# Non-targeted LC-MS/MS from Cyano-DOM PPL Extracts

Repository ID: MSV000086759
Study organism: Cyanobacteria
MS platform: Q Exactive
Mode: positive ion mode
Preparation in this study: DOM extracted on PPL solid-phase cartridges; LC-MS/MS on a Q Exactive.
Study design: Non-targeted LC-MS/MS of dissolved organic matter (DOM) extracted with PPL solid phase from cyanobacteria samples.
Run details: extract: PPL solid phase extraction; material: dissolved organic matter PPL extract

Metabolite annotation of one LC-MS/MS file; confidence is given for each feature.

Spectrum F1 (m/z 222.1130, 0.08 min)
	58.0654 [3044] <C3H8N+>
	59.0732 [339]
	60.0810 [119]
	91.0545 [837] <C7H7+>
	118.0413 [177]
	119.0493 [3367] <C8H7O+>
	135.0440 [851] <C8H7O2+>
	163.0390 [1112] <C9H7O3+>
	178.1226 [3665] <C11H16NO+>
	222.1127 [10000] <C12H16NO3+ (precursor)>
Interpretation: The ion is C12H16NO3+. Estimated probability 1.00.
Possible structures for C12H16NO3 [M]+ (probability): C[N+](C)(C)CC(=O)c1ccc(C(=O)O)cc1 (in silico), p=9% | C[N+](C)(C)C(C(=O)O)C(=O)c1ccccc1 (in silico), p=7% | not listed, p=84%

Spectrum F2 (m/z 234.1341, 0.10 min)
	89.0599 [561] <C4H9O2+>
	111.0443 [1379] <C6H7O2+>
	129.0548 [519] <C6H9O3+>
	155.0703 [2102] <C8H11O3+>
	173.0809 [3982] <C8H13O4+>
	199.0970 [578] <C10H15O4+>
	217.1073 [10000] <C10H17O5+>
Interpretation: The ion is C10H20NO5+. Estimated probability 1.00.

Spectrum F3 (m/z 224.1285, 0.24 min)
	58.0653 [918] <C3H8N+>
	60.0810 [544] <C3H10N+>
	79.0543 [596] <C6H7+>
	91.0544 [291] <C7H7+>
	93.0702 [1960] <C7H9+>
	119.0493 [397] <C8H7O+>
	121.0649 [1488] <C8H9O+>
	141.9587 [119]
	155.9746 [220]
	159.9691 [170]
	165.0546 [3264] <C9H9O3+>
	177.9563 [168]
	200.9722 [331]
	224.1283 [10000] <C12H18NO3+ (precursor)>
Interpretation: The ion is C12H18NO3+. Estimated probability 1.00.

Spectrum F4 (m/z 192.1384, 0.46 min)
	58.0654 [1282] <C3H8N+>
	105.0702 [897] <C8H9+>
	133.0648 [4854] <C9H9O+>
	192.1381 [10000] <C12H18NO+ (precursor)>
Interpretation: The ion is C12H18NO+. Estimated probability 0.91.
Possible structures for C12H18NO [M]+ (probability): (4-acetylphenyl)methyl-trimethylazanium, CC(=O)c1ccc(C[N+](C)(C)C)cc1, p=30% | not listed, p=70%

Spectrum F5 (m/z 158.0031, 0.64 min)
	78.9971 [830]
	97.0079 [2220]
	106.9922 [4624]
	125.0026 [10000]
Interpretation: Not annotated.

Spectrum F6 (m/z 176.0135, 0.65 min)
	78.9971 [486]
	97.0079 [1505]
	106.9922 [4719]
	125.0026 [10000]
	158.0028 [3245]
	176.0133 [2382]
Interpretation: No confident match or formula.

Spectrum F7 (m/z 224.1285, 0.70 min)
	58.0653 [897] <C3H8N+>
	60.0810 [495] <C3H10N+>
	79.0543 [604] <C6H7+>
	91.0544 [293] <C7H7+>
	93.0701 [1904] <C7H9+>
	119.0493 [385] <C8H7O+>
	121.0649 [1500] <C8H9O+>
	155.9747 [150]
	159.9690 [111]
	165.0546 [3362] <C9H9O3+>
	177.9561 [122]
	200.9726 [195]
	224.1283 [10000] <C12H18NO3+ (precursor)>
Interpretation: The ion is C12H18NO3+. Estimated probability 1.00.
Possible structures for C12H18NO3 [M]+ (probability): tyrosine betaine, C[N+](C)(C)C(Cc1ccc(O)cc1)C(=O)O, p=10% | C[N+](C)(C)CC(OC(=O)O)c1ccccc1 (in silico), p=5% | not listed, p=85%

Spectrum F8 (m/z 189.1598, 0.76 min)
	60.0810 [4741] <C3H10N+>
	84.0809 [7783] <C5H10N+>
	130.0862 [9634] <C6H12NO2+>
	144.1383 [328]
	189.1596 [10000] <C9H21N2O2+ (precursor)>
Interpretation: The ion is C9H21N2O2+. Class: Carboxylic acids and derivatives. Estimated probability 1.00.

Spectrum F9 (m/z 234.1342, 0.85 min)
	72.9372 [367]
	89.0601 [672] <C4H9O2+>
	111.0443 [1801] <C6H7O2+>
	113.9639 [4670]
	129.0550 [434] <C6H9O3+>
	131.9743 [2069]
	155.0703 [2318] <C8H11O3+>
	173.0809 [4236] <C8H13O4+>
	192.8818 [341]
	199.0966 [377]
	210.8925 [3242]
	216.1237 [701] <C10H18NO4+>
	217.1073 [10000] <C10H17O5+>
	234.1337 [2852] <C10H20NO5+ (precursor)>
Interpretation: The ion is C10H20NO5+. May be an in-source fragment. Estimated probability 0.98.

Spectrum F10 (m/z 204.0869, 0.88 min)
	84.0446 [813] <C4H6NO+>
	96.0446 [634] <C5H6NO+>
	98.0604 [743] <C5H8NO+>
	101.0172 [3962]
	109.0287 [315]
	126.0550 [3159] <C6H8NO2+>
	138.0549 [10000] <C7H8NO2+>
	144.0656 [2896] <C6H10NO3+>
	168.0655 [1760] <C8H10NO3+>
	186.0760 [936] <C8H12NO4+>
	204.0862 [601] <C8H14NO5+ (precursor)>
Interpretation: The ion is C8H14NO5+. Class: Organooxygen compounds. Estimated probability 1.00.

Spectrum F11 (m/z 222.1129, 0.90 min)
	58.0654 [3201] <C3H8N+>
	84.0446 [449] <C4H6NO+>
	91.0544 [882] <C7H7+>
	119.0493 [3418] <C8H7O+>
	126.0551 [1799] <C6H8NO2+>
	135.0440 [881] <C8H7O2+>
	138.0549 [3823] <C7H8NO2+>
	144.0657 [1160] <C6H10NO3+>
	163.0389 [1055] <C9H7O3+>
	168.0655 [1097] <C8H10NO3+>
	178.1226 [3599] <C11H16NO+>
	186.0760 [895]
	204.0867 [989]
	222.1127 [10000] <C12H16NO3+ (precursor)>
Interpretation: The ion is C12H16NO3+. Estimated probability 1.00.

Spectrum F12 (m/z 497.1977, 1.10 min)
	84.0446 [1191] <C4H6NO+>
	96.0446 [333]
	98.0604 [490] <C5H8NO+>
	126.0551 [5640] <C6H8NO2+>
	138.0549 [10000] <C7H8NO2+>
	144.0657 [1735] <C6H10NO3+>
	168.0655 [3877] <C8H10NO3+>
	186.0760 [3552] <C8H12NO4+>
	204.0867 [7412] <C8H14NO5+ HexNAc oxonium>
	222.0977 [481]
	276.1082 [1198] <C11H18NO7+>
Interpretation: [M+H]+, C19H32N2O13, C1(O)OC(CO)C(OC2OC(CO)C(O)C(O)C2NC(C)=O)C(OC(C)C(=O)O)C1NC(C)=O, (NAG)(NAM)-None [level 2]. (Organooxygen compounds)

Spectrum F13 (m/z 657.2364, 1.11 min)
	84.0446 [1328] <C4H6NO+>
	96.0447 [856] <C5H6NO+>
	126.0550 [10000] <C6H8NO2+>
	138.0549 [4458] <C7H8NO2+>
	168.0655 [8560] <C8H10NO3+>
	186.0759 [2654] <C8H12NO4+>
	204.0867 [3987] <C8H14NO5+>
	214.0710 [2532] <C9H12NO5+>
	222.0973 [775] <C8H16NO6+>
	256.0817 [6172] <C11H14NO6+>
	274.0923 [6812] <C11H16NO7+>
	292.1028 [3081] <C11H18NO8+>
	477.1713 [2290] <C19H29N2O12+>
	495.1815 [1523] <C19H31N2O13+>
Interpretation: The ion is C25H41N2O18+. Class: Organooxygen compounds. Estimated probability 1.00.

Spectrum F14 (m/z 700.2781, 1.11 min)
	84.0445 [470] <C4H6NO+>
	98.0603 [343]
	126.0550 [3462] <C6H8NO2+>
	138.0549 [9849] <C7H8NO2+>
	144.0656 [1683] <C6H10NO3+>
	168.0654 [4128] <C8H10NO3+>
	186.0760 [3850] <C8H12NO4+>
	204.0867 [10000] <C8H14NO5+>
	222.0972 [732] <C8H16NO6+>
	276.1078 [1312] <C11H18NO7+>
	479.1851 [626]
Interpretation: Likely formula C27H45N3O18 ([M+H]+, ion C27H46N3O18+). Class: Organooxygen compounds. Estimated probability 0.99.
Possible structures for C27H45N3O18 [M+H]+ (probability): CC(=O)NC1C(O)OC(CO)C(OC2OC(CO)C(OC3OC(CO)C(O)C(O)C3NC(C)=O)C(OC(C)C(=O)O)C2NC(C)=O)C1O, p=47% | not listed, p=53%

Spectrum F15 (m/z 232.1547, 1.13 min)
	85.0651 [303]
	138.0912 [738] <C8H12NO+>
	156.1020 [3564] <C8H14NO2+>
	168.0653 [334]
	174.1125 [3391] <C8H16NO3+>
	186.1489 [840] <C10H20NO2+>
	196.1331 [345]
	214.1438 [10000] <C11H20NO3+>
	232.1545 [5156] <C11H22NO4+ (precursor)>
Interpretation: The ion is C11H22NO4+. Estimated probability 0.99.

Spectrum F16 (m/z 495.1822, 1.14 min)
	84.0446 [1597] <C4H6NO+>
	96.0447 [1128] <C5H6NO+>
	126.0551 [10000] <C6H8NO2+>
	138.0548 [5117] <C7H8NO2+>
	144.0654 [804] <C6H10NO3+>
	168.0655 [8110] <C8H10NO3+>
	186.0761 [2156] <C8H12NO4+>
	196.0603 [844] <C9H10NO4+>
	204.0867 [3677] <C8H14NO5+>
	214.0711 [2776] <C9H12NO5+>
	256.0815 [4521] <C11H14NO6+>
	274.0923 [4614] <C11H16NO7+>
	292.1034 [2279] <C11H18NO8+>
	477.1728 [819] <C19H29N2O12+>
Interpretation: The ion is C19H31N2O13+. Class: Organooxygen compounds. Estimated probability 0.99.

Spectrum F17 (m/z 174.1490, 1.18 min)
	58.0653 [562] <C3H8N+>
	70.0653 [598] <C4H8N+>
	71.0492 [419] <C4H7O+>
	83.0731 [514]
	96.0810 [513] <C6H10N+>
	97.0886 [341]
	98.0602 [405]
	98.0968 [1079] <C6H12N+>
	114.0552 [720]
	116.0710 [898] <C5H10NO2+>
	116.1073 [498] <C6H14NO+>
	126.1152 [703]
	156.1382 [2454] <C9H18NO+>
	174.1488 [10000] <C9H20NO2+ (precursor)>
Interpretation: The ion is C9H20NO2+. Estimated probability 1.00.

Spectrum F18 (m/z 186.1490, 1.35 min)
	84.0446 [450] <C4H6NO+>
	84.0810 [568] <C5H10N+>
	126.0551 [1050]
	128.1071 [10000] <C7H14NO+>
	168.1382 [812] <C10H18NO+>
	186.1488 [3032] <C10H20NO2+ (precursor)>
Interpretation: Ion formula probably C10H20NO2+. Estimated probability 0.85.

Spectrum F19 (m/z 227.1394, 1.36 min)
	69.0699 [69] <C5H9+>
	81.0699 [59] <C6H9+>
	85.0650 [63] <C5H9O+>
	93.0699 [60] <C7H9+>
	95.0858 [65] <C7H11+>
	107.0855 [67] <C8H11+>
	109.1014 [77] <C8H13+>
	121.1011 [67] <C9H13+>
	125.1074 [82] <C7H13N2+>
	135.1169 [75] <C10H15+>
	169.1335 [83] <C9H17N2O+>
	181.1335 [1006] <C10H17N2O+>
	184.0992 [57]
	227.1392 [10000] <C11H19N2O3+ (precursor)>
Interpretation: Likely formula C11H18N2O3 ([M+H]+, ion C11H19N2O3+). Estimated probability 0.74.

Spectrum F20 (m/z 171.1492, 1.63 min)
	55.0545 [343] <C4H7+>
	58.0654 [5356] <C3H8N+>
	72.0444 [253] <C3H6NO+>
	82.0653 [172]
	89.0711 [422] <C3H9N2O+>
	96.0810 [919] <C6H10N+>
	113.1076 [418] <C6H13N2+>
	114.0916 [304] <C6H12NO+>
	153.1387 [457] <C9H17N2+>
	154.1227 [1124] <C9H16NO+>
	171.1491 [10000] <C9H19N2O+ (precursor)>
Interpretation: Likely formula C9H18N2O ([M+H]+, ion C9H19N2O+). Estimated probability 0.98.
Possible structures for C9H18N2O [M+H]+ (probability): CC1(C)CC(=NO)CC(C)(C)N1, p=38% | not listed, p=62%

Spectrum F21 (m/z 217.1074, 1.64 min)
	55.0545 [806] <C4H7+>
	83.0492 [1328] <C5H7O+>
	85.0651 [331]
	89.0599 [1783] <C4H9O2+>
	101.0601 [1467] <C5H9O2+>
	111.0443 [6069] <C6H7O2+>
	129.0547 [1790] <C6H9O3+>
	155.0704 [8828] <C8H11O3+>
	173.0809 [9902] <C8H13O4+>
	199.0959 [1016] <C10H15O4+>
	217.1072 [10000] <C10H17O5+ (precursor)>
Interpretation: The ion is C10H17O5+. Estimated probability 0.99.

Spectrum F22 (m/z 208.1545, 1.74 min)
	56.0498 [93]
	58.0653 [136] <C3H8N+>
	59.0494 [381] <C3H7O+>
	70.0652 [1008] <C4H8N+>
	74.0601 [316] <C3H8NO+>
	88.0759 [613] <C4H10NO+>
	96.0810 [289] <C6H10N+>
	114.0915 [143] <C6H12NO+>
	132.1019 [422] <C6H14NO2+>
	144.0657 [235]
	146.1176 [2551] <C7H16NO2+>
	149.0597 [320]
	150.1126 [750] <C6H16NO3+>
	208.1542 [10000] <C9H22NO4+ (precursor)>
Interpretation: The ion is C9H22NO4+. Estimated probability 1.00.
Possible structures for C9H22NO4 [M]+ (probability): tris(2-hydroxyethyl)-(2-hydroxypropyl)azanium, CC(O)C[N+](CCO)(CCO)CCO, p=19% | not listed, p=81%

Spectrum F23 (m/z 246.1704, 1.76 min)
	60.0810 [435] <C3H10N+>
	141.0910 [431] <C8H13O2+>
	144.1384 [1146] <C8H18NO+>
	188.1280 [6777] <C9H18NO3+>
	200.1644 [872] <C11H22NO2+>
	228.1597 [964] <C12H22NO3+>
	246.1702 [10000] <C12H24NO4+ (precursor)>
Interpretation: The ion is C12H24NO4+. Estimated probability 0.99.

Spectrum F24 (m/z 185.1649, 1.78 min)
	58.0653 [1004] <C3H8N+>
	81.0699 [133]
	84.9598 [257]
	112.0760 [3447] <C6H10NO+>
	114.9565 [623]
	115.9643 [347]
	116.9721 [446]
	117.9799 [792]
	123.1170 [2549] <C9H15+>
	132.9669 [428]
	133.9748 [146]
	161.9697 [420]
	168.1383 [1024] <C10H18NO+>
	185.1647 [10000] <C10H21N2O+ (precursor)>
Interpretation: The ion is C10H21N2O+. Estimated probability 0.95.

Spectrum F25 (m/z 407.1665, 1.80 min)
	84.0446 [1218] <C4H6NO+>
	96.0448 [373]
	98.0605 [533] <C5H8NO+>
	126.0551 [6489] <C6H8NO2+>
	138.0549 [10000] <C7H8NO2+>
	144.0656 [2034] <C6H10NO3+>
	168.0656 [3833] <C8H10NO3+>
	186.0760 [4673] <C8H12NO4+>
	204.0867 [7646] <C8H14NO5+>
Interpretation: The ion is C16H27N2O10+. Class: Organooxygen compounds. Estimated probability 1.00.

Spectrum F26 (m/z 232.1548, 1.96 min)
	85.0649 [735] <C5H9O+>
	130.1227 [451] <C7H16NO+>
	141.0910 [424] <C8H13O2+>
	168.0655 [460]
	172.1332 [352]
	174.1124 [10000] <C8H16NO3+>
	186.1488 [2355] <C10H20NO2+>
	196.1333 [485] <C11H18NO2+>
	214.1437 [2435] <C11H20NO3+>
	232.1546 [7910] <C11H22NO4+ (precursor)>
Interpretation: The ion is C11H22NO4+. Estimated probability 0.99.

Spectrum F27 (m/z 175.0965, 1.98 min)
	59.0494 [1135] <C3H7O+>
	71.0492 [2095] <C4H7O+>
	73.0648 [756] <C4H9O+>
	83.0493 [1333] <C5H7O+>
	85.0286 [10000] <C4H5O2+>
	85.0649 [955] <C5H9O+>
	87.0442 [684] <C4H7O2+>
	88.0217 [999]
	99.0443 [1490] <C5H7O2+>
	101.0601 [1770] <C5H9O2+>
	111.0443 [905] <C6H7O2+>
	126.9554 [732]
	130.0322 [801]
	144.9662 [561]
Interpretation: The ion is C8H15O4+. Estimated probability 1.00.

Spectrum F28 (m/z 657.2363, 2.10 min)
	84.0446 [1453] <C4H6NO+>
	96.0446 [834] <C5H6NO+>
	126.0550 [10000] <C6H8NO2+>
	138.0549 [4827] <C7H8NO2+>
	168.0654 [9058] <C8H10NO3+>
	186.0759 [2485] <C8H12NO4+>
	204.0866 [4419] <C8H14NO5+>
	214.0709 [2467] <C9H12NO5+>
	222.0972 [961] <C8H16NO6+>
	256.0817 [6416] <C11H14NO6+>
	274.0922 [6924] <C11H16NO7+>
	292.1028 [2634] <C11H18NO8+>
	477.1711 [1945] <C19H29N2O12+>
	495.1816 [1812] <C19H31N2O13+>
Interpretation: The ion is C25H41N2O18+. Class: Organooxygen compounds. Estimated probability 1.00.

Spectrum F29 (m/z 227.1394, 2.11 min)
	79.0543 [505] <C6H7+>
	86.0602 [10000] <C4H8NO+>
	96.0810 [465] <C6H10N+>
	124.0757 [786] <C7H10NO+>
	125.0597 [402] <C7H9O2+>
	138.0912 [785] <C8H12NO+>
	142.0863 [518] <C7H12NO2+>
	155.1178 [2487] <C8H15N2O+>
	181.1334 [738] <C10H17N2O+>
	209.1284 [6362] <C11H17N2O2+>
	210.1124 [1281] <C11H16NO3+>
	227.1393 [8638] <C11H19N2O3+ (precursor)>
Interpretation: The ion is C11H19N2O3+. Estimated probability 0.99.

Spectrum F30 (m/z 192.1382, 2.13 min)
	58.0653 [1456] <C3H8N+>
	105.0701 [1063] <C8H9+>
	133.0647 [5454] <C9H9O+>
	192.1377 [10000] <C12H18NO+ (precursor)>
Interpretation: The ion is C12H18NO+. Estimated probability 0.91.
Possible structures for C12H18NO [M]+ (probability): (4-acetylphenyl)methyl-trimethylazanium, CC(=O)c1ccc(C[N+](C)(C)C)cc1, p=30% | not listed, p=70%
